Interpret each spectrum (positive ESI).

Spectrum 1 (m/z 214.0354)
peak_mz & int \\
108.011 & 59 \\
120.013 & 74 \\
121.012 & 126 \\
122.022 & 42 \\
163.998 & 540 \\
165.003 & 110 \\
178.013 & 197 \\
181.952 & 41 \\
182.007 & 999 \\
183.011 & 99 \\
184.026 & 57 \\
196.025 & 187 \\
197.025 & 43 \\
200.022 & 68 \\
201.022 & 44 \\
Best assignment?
C8H8NO6+; most likely C8H7NO6 as [M+H]+. No structure assigned. Confidence 0.96. RT = 2.8 min.
Peak formulas, by exact mass: 121.012 C3H5O5+ (loss of C5H3NO) | 182.007 C7H4NO5+ (loss of CH4O)

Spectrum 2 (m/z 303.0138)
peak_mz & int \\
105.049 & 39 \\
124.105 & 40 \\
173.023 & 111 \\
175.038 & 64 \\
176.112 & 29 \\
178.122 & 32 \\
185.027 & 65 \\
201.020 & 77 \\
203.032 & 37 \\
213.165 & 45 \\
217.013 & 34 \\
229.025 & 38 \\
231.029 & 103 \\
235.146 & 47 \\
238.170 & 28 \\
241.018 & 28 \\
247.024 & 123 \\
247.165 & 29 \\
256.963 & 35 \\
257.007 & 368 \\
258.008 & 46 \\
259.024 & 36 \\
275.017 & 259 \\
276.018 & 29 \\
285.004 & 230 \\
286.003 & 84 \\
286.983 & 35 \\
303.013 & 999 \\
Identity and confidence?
Formula C14H6O8, ion [M+H]+. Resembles Ellagic acid (O=c1oc2c(O)c(O)cc3c(=O)oc4c(O)c(O)cc1c4c23) but not peak for peak; possibly an isomer. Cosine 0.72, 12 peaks. RT = 3.1 min.
Peak formulas, by exact mass: 203.032 C11H7O4+ (loss of C3O4) | 231.029 C12H7O5+ (loss of C2O3) | 247.024 C12H7O6+ (loss of C2O2) | 259.024 C13H7O6+ (loss of CO2) | 275.017 C13H7O7+ (loss of CO) | 303.013 precursor

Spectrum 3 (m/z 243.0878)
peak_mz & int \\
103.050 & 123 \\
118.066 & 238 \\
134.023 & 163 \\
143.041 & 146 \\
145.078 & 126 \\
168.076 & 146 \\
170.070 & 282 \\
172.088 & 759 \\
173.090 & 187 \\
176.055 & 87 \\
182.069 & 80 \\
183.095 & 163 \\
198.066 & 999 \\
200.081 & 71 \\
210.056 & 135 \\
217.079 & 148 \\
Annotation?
[M+H]+ of C12H10N4O2. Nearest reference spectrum lumichrome, Cc1cc2nc3nc(O)nc(O)c3nc2cc1C; the fit is partial, so an isomer is as likely. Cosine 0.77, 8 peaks. RT = 3.4 min.
Peak formulas, by exact mass: 118.066 C8H8N+ | 170.070 C10H8N3+ (loss of C2H3NO2) | 172.088 C10H10N3+ (loss of C2HNO2) | 198.066 C11H8N3O+ (loss of CH3NO) | 200.081 C11H10N3O+ (loss of HNCO)

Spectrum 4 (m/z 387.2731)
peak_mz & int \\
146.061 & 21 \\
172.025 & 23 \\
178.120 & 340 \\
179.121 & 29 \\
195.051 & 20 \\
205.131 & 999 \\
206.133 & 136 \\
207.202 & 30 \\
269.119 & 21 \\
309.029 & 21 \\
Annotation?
Composition C20H36N4NaO2+; not identified further. Confidence 0.98. RT = 3.5 min.
Peak formulas, by exact mass: 178.120 C9H17NNaO+ | 205.131 C10H18N2NaO+

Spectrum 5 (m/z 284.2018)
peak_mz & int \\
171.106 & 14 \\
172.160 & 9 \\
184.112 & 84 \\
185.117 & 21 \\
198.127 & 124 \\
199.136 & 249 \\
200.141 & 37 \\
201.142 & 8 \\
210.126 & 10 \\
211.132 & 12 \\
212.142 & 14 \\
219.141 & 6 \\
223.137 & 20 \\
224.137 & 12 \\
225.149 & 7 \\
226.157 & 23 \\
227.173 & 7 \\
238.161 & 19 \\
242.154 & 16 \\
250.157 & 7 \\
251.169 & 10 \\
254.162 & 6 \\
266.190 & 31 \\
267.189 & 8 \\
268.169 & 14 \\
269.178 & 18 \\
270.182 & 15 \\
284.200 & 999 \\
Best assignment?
C19H26NO+; most likely C19H25NO as [M+H]+. No structure assigned. Confidence 0.93. RT = 4.1 min.
Peak formulas, by exact mass: 184.112 C13H14N+ | 198.127 C14H16N+ (loss of C5H10O) | 210.126 C15H16N+ (loss of C4H10O) | 212.142 C15H18N+ (loss of C4H8O) | 226.157 C16H20N+ (loss of C3H6O) | 242.154 C16H20NO+ (loss of C3H6) | 266.190 C19H24N+ (loss of H2O) | 268.169 C18H22NO+ (loss of CH4) | 284.200 precursor

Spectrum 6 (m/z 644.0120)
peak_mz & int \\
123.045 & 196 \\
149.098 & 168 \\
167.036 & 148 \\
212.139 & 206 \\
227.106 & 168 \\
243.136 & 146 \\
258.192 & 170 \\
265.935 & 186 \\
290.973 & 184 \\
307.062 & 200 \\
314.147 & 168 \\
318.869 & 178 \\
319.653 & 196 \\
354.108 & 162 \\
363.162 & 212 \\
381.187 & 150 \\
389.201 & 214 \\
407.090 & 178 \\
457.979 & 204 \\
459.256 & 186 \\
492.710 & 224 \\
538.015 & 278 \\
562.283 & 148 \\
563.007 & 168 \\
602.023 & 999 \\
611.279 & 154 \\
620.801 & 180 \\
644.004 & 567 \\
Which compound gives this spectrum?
No confident match or formula. RT = 4.2 min

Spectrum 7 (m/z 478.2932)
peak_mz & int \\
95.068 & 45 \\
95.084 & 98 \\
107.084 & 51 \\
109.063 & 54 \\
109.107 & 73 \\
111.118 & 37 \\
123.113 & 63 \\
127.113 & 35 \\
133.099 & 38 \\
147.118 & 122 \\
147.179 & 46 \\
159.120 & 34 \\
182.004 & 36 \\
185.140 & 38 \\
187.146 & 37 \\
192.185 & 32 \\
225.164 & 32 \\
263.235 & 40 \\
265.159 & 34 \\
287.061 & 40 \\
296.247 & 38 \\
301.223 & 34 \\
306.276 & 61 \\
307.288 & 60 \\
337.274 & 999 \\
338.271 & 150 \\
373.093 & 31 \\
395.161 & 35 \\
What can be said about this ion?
Level 3: LPE 18:2 | C23H44NO7P | [M+H]+. RT = 5.7 min.
Peak formulas, by exact mass: 95.084 C7H11+ | 107.084 C8H11+ | 306.276 C20H36NO+ | 337.274 C21H37O3+ | 338.271 C20H36NO3+

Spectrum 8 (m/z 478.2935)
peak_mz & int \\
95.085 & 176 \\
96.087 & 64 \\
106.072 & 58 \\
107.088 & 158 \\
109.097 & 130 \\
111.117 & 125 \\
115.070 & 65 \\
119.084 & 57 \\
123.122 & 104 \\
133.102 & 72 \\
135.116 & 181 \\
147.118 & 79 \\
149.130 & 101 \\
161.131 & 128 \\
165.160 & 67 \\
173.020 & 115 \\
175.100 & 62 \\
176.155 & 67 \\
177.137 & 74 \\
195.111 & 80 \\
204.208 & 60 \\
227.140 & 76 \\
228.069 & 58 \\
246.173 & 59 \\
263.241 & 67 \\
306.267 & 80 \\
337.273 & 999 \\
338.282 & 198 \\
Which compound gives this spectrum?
lysophosphatidylethanolamine; LPE 18:2; C23H44NO7P; [M+H]+. RT = 5.7 min.
Peak formulas, by exact mass: 95.085 C7H11+ | 111.117 C8H15+ | 119.084 C9H11+ | 133.102 C10H13+ | 135.116 C10H15+ | 161.131 C12H17+ | 173.020 C3H10O6P+ | 227.140 C9H24O4P+ | 337.273 C21H37O3+ | 338.282 C17H41NO3P+

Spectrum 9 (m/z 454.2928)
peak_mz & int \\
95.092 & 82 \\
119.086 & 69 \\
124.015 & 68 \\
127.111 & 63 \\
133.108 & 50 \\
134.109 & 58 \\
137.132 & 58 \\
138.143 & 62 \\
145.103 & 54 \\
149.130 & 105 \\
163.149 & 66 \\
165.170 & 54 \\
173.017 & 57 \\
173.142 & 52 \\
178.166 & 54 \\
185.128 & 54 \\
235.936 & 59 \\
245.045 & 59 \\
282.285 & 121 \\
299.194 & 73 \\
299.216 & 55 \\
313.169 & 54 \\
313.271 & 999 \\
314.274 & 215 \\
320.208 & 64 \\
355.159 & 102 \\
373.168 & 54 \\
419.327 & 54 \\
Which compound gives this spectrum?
lysophosphatidylethanolamine; LPE 16:0; C21H44NO7P; [M+H]+. RT = 6.0 min.
Peak formulas, by exact mass: 119.086 C9H11+ | 124.015 C2H7NO3P+ | 127.111 C8H15O+ | 137.132 C10H17+ | 163.149 C12H19+ | 313.271 C19H37O3+

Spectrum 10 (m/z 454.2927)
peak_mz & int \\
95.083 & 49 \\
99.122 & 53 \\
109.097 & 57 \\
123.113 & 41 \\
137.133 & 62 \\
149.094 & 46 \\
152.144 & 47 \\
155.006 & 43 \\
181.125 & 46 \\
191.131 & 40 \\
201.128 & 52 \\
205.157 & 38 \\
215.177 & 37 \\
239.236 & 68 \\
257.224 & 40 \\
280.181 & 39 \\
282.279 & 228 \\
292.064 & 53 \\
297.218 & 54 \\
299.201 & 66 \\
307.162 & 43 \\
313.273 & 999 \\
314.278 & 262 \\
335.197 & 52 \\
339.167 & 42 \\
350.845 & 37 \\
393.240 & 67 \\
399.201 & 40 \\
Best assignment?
[M+H]+ of LPE 16:0, C21H44NO7P (rule-based lipid annotation). RT = 6.0 min.
Peak formulas, by exact mass: 137.133 C10H17+ | 152.144 C10H18N+ | 201.128 C14H17O+ | 239.236 C16H31O+ | 282.279 C18H36NO+ | 297.218 C14H34O4P+ | 313.273 C19H37O3+ | 335.197 C16H32O5P+ | 393.240 C19H38O6P+ (loss of C2H7NO)

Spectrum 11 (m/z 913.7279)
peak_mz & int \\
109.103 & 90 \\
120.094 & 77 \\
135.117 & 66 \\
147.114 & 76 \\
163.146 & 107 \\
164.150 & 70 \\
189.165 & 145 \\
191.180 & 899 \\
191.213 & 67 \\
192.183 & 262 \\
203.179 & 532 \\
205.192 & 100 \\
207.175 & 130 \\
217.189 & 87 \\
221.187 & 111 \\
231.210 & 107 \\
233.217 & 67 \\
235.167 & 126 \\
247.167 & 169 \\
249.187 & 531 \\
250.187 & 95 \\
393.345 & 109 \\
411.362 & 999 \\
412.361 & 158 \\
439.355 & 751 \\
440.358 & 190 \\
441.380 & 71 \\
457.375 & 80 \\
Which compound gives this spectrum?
Composition C60H97O6+; not identified further. Confidence 0.96. RT = 7.3 min.
Peak formulas, by exact mass: 135.117 C10H15+ | 191.180 C14H23+ | 203.179 C15H23+ | 207.175 C14H23O+ | 231.210 C17H27+ | 235.167 C15H23O2+ | 247.167 C16H23O2+ | 411.362 C29H47O+ | 439.355 C30H47O2+

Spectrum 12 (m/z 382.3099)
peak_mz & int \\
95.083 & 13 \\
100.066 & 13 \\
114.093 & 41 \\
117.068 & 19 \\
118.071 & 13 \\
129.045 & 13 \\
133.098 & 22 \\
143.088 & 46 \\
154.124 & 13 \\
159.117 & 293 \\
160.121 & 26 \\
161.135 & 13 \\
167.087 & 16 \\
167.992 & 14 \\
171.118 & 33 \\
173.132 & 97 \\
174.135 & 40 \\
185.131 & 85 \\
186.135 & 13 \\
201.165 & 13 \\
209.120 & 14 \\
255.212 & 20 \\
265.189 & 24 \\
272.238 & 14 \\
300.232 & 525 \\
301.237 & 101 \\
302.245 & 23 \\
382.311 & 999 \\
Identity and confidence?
C26H40NO+; most likely C26H39NO as [M+H]+. No structure assigned. Confidence 0.96. RT = 7.5 min.
Possible structures for C26H39NO [M+H]+ (probability): CC(C)c1ccc2c(c1)CCC1C(C)(C(=O)NC3CCCCC3)CCCC21C (0.48) | C=C1CC23CCC4C(C)(C(=O)NC5CCCCC5)CCCC4(C)C2=CCC1C3 (0.12) | none of these (0.40)
Peak formulas, by exact mass: 159.117 C12H15+ | 173.132 C13H17+ | 185.131 C14H17+ | 300.232 C20H30NO+ (loss of C6H10) | 382.311 precursor

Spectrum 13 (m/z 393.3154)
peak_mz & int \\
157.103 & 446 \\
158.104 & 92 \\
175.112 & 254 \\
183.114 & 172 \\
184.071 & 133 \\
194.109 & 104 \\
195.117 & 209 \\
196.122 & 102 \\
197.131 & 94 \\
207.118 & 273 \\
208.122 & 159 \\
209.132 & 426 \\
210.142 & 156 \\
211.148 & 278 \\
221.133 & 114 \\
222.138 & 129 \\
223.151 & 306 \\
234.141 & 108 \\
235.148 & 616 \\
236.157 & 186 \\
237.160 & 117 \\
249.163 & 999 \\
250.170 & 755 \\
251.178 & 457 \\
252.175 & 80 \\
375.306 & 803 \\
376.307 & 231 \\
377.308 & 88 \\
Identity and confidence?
Tentative composition C28H41O+. Confidence 0.86. RT = 8.0 min.
Peak formulas, by exact mass: 175.112 C12H15O+ | 195.117 C15H15+ | 197.131 C15H17+ | 207.118 C16H15+ | 209.132 C16H17+ | 211.148 C16H19+ | 221.133 C17H17+ | 235.148 C18H19+ | 249.163 C19H21+ | 251.178 C19H23+ | 375.306 C28H39+ (loss of H2O)

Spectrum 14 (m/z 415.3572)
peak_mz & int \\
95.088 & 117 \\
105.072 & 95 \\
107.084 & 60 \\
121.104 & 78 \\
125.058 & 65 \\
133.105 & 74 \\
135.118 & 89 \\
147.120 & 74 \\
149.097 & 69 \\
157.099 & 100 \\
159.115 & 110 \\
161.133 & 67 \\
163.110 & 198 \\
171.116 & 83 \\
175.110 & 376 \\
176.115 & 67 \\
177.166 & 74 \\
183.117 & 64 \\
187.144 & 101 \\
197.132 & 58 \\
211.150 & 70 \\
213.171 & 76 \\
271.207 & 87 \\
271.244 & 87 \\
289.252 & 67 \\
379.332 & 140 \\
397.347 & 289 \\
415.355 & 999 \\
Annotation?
Composition C28H47O2+; not identified further. Confidence 0.94. RT = 8.4 min.
Possible structures for C28H46O2 [M+H]+ (probability): CC(CCCC(C)(C)C)C1CCC2C3C(=O)C=C4CC(O)CCC4(C)C3CCC12C (0.18) | CC(C)CCCC(C)C1C(C=O)CC2C3CC=C4CC(O)CCC4(C)C3CCC21C (0.04) | none of these (0.78)
Peak formulas, by exact mass: 107.084 C8H11+ | 149.097 C10H13O+ | 159.115 C12H15+ | 161.133 C12H17+ | 163.110 C11H15O+ | 171.116 C13H15+ | 175.110 C12H15O+ | 183.117 C14H15+ | 197.132 C15H17+ | 271.207 C19H27O+ | 289.252 C20H33O+ | 379.332 C28H43+ (loss of 2 H2O) | 397.347 C28H45O+ (loss of H2O) | 415.355 precursor

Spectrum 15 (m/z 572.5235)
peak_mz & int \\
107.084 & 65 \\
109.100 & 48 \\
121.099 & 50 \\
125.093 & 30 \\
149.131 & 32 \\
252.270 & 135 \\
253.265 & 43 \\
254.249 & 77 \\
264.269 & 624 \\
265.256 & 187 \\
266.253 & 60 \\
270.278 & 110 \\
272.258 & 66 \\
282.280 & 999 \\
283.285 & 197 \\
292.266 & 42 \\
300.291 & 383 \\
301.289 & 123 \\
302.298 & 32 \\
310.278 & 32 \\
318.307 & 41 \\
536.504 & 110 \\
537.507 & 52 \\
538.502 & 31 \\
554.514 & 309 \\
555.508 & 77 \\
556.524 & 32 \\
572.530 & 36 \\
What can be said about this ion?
Composition C34H70NO5+; not identified further. Confidence 1.00. RT = 9.2 min.
Peak formulas, by exact mass: 109.100 C8H13+ | 252.270 C17H34N+ | 254.249 C16H32NO+ | 264.269 C18H34N+ | 270.278 C17H36NO+ | 272.258 C16H34NO2+ | 282.280 C18H36NO+ | 300.291 C18H38NO2+ | 301.289 C22H37+ | 536.504 C34H66NO3+ (loss of 2 H2O) | 554.514 C34H68NO4+ (loss of H2O) | 572.530 precursor

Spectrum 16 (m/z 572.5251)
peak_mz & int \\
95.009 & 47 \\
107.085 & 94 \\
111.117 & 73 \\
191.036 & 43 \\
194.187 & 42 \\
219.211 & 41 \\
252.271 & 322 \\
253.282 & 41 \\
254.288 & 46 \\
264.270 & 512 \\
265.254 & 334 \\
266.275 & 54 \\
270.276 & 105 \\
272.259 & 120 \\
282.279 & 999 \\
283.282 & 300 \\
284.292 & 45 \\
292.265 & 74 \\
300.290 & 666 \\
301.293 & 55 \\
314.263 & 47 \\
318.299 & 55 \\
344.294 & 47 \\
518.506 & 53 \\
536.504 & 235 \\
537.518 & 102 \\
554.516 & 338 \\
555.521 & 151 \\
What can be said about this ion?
Composition C34H70NO5+; not identified further. Confidence 1.00. RT = 9.3 min.
Peak formulas, by exact mass: 107.085 C8H11+ | 111.117 C8H15+ | 219.211 C16H27+ | 264.270 C18H34N+ | 265.254 C18H33O+ | 272.259 C16H34NO2+ | 282.279 C18H36NO+ | 284.292 C18H38NO+ | 292.265 C19H34NO+ | 300.290 C18H38NO2+ | 318.299 C18H40NO3+ | 536.504 C34H66NO3+ (loss of 2 H2O) | 554.516 C34H68NO4+ (loss of H2O)

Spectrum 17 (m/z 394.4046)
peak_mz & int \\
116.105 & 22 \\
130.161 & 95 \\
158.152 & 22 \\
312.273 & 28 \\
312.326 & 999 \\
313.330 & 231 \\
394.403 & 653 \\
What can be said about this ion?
C26H52NO+; most likely C26H51NO as [M+H]+. No structure assigned. Confidence 0.92. RT = 9.3 min.
Possible structures for C26H51NO [M+H]+ (probability): CCCCCCCCCCCCCCCCCCCC(=O)NC1CCCCC1 (in silico) (0.17) | none of these (0.83)
Peak formulas, by exact mass: 312.326 C20H42NO+ (loss of C6H10) | 394.403 precursor

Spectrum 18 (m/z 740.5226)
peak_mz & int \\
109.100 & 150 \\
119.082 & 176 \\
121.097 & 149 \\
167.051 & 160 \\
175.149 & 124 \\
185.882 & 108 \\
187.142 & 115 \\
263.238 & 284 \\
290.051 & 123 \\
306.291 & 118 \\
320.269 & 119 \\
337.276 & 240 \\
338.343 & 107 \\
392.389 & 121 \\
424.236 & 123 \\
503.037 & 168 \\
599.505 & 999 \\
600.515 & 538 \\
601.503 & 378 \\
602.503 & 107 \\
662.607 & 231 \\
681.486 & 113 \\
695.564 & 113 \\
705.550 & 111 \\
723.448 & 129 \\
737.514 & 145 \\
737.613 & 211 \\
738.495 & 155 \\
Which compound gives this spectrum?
PE 36:4, C41H74NO8P, [M+H]+; phosphatidylethanolamine by its class-specific fragments. Only the total of carbons and double bonds is known. RT = 10.1 min.
Peak formulas, by exact mass: 109.100 C8H13+ | 175.149 C13H19+ | 263.238 C18H31O+ | 338.343 C22H44NO+ | 392.389 C26H50NO+ | 599.505 C39H67O4+ | 681.486 C39H70O7P+ (loss of C2H5NO)

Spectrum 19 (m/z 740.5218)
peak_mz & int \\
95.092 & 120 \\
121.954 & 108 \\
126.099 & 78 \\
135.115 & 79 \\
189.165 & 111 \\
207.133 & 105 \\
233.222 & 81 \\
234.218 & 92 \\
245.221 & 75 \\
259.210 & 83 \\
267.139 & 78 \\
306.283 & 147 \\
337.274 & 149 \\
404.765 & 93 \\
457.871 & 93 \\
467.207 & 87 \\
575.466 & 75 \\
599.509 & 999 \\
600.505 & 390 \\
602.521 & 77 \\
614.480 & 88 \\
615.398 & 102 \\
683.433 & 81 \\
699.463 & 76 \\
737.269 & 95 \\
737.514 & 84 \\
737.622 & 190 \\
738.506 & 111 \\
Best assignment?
phosphatidylethanolamine; PE 36:4; C41H74NO8P; [M+H]+. RT = 10.1 min.
Peak formulas, by exact mass: 267.139 C18H19O2+ | 337.274 C21H37O3+ | 575.466 C36H63O5+ | 600.505 C35H71NO4P+ | 614.480 C38H64NO5+ | 615.398 C33H60O8P+

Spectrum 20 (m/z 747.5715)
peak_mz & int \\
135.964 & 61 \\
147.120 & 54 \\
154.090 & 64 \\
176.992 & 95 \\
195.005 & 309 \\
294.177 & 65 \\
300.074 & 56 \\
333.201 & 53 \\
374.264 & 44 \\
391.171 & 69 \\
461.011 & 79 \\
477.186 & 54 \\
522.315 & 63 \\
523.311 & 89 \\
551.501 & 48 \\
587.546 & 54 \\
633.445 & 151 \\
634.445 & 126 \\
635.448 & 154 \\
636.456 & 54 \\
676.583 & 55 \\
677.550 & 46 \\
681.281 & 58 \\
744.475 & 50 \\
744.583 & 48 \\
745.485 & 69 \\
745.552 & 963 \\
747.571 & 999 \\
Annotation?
Unassigned. RT = 11.1 min

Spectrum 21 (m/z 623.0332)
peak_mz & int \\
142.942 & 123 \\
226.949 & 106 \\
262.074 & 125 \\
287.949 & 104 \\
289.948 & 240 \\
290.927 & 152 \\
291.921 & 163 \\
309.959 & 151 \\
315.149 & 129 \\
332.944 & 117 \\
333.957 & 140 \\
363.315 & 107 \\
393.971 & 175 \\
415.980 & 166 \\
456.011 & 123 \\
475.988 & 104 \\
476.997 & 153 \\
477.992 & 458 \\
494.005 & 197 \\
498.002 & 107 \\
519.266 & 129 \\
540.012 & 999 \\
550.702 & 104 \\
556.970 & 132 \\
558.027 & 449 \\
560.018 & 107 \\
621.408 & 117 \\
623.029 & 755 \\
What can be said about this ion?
Unassigned. RT = 12.0 min

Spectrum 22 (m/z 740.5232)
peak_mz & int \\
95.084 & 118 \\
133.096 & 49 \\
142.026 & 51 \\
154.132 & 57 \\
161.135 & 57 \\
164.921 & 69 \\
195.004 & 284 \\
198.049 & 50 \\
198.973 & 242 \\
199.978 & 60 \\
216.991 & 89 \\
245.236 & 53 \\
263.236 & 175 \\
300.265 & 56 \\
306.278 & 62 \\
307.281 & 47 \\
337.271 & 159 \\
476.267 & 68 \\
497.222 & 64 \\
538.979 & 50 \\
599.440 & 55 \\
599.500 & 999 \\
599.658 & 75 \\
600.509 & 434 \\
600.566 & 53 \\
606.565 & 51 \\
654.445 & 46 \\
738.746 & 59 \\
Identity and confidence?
PE 36:4, C41H74NO8P, [M+H]+; phosphatidylethanolamine by its class-specific fragments. Only the total of carbons and double bonds is known. RT = 12.2 min.
Peak formulas, by exact mass: 95.084 C7H11+ | 142.026 C2H9NO4P+ | 195.004 C5H8O6P+ | 263.236 C18H31O+ | 306.278 C20H36NO+ | 337.271 C21H37O3+ | 599.440 C34H64O6P+ | 599.500 C39H67O4+ | 600.509 C35H71NO4P+ | 654.445 C36H65NO7P+ (loss of C5H10O)

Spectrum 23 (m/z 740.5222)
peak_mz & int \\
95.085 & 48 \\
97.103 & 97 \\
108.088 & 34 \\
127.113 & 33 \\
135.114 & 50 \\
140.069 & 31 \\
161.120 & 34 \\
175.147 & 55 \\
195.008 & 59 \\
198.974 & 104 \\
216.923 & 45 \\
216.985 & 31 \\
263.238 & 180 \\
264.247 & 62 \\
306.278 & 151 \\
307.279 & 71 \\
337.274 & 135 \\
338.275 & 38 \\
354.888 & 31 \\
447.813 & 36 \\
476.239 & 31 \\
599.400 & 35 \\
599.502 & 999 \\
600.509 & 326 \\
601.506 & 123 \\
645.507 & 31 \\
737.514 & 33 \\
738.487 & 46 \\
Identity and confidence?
Level 3: PE 36:4 | C41H74NO8P | [M+H]+. RT = 12.2 min.
Peak formulas, by exact mass: 95.085 C7H11+ | 175.147 C13H19+ | 263.238 C18H31O+ | 306.278 C20H36NO+ | 337.274 C21H37O3+ | 599.502 C39H67O4+ | 600.509 C35H71NO4P+

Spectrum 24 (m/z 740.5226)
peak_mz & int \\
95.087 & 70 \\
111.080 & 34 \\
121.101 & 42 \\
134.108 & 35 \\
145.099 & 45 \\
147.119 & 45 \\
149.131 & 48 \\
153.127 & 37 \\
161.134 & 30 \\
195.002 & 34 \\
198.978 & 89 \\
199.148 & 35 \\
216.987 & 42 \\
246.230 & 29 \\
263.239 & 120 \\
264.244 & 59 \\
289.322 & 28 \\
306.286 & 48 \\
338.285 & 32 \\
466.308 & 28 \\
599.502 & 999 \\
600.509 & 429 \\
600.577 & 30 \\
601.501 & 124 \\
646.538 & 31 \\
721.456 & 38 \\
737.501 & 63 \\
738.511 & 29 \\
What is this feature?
Fragments are those of a phosphatidylethanolamine. Mass fits PE 36:4, C41H74NO8P, as [M+H]+. RT = 12.2 min.
Peak formulas, by exact mass: 121.101 C9H13+ | 149.131 C11H17+ | 198.978 C7H4O5P+ | 599.502 C39H67O4+ | 600.509 C35H71NO4P+

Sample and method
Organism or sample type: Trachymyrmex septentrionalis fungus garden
MS platform: maXis
Sample metadata: material: fungus garden; extract: DCM:MeOH 2:1; method: C18 UHPLC, maXis Q-TOF ESI
Study: 20180213 NSF FGA metadata MassIVE
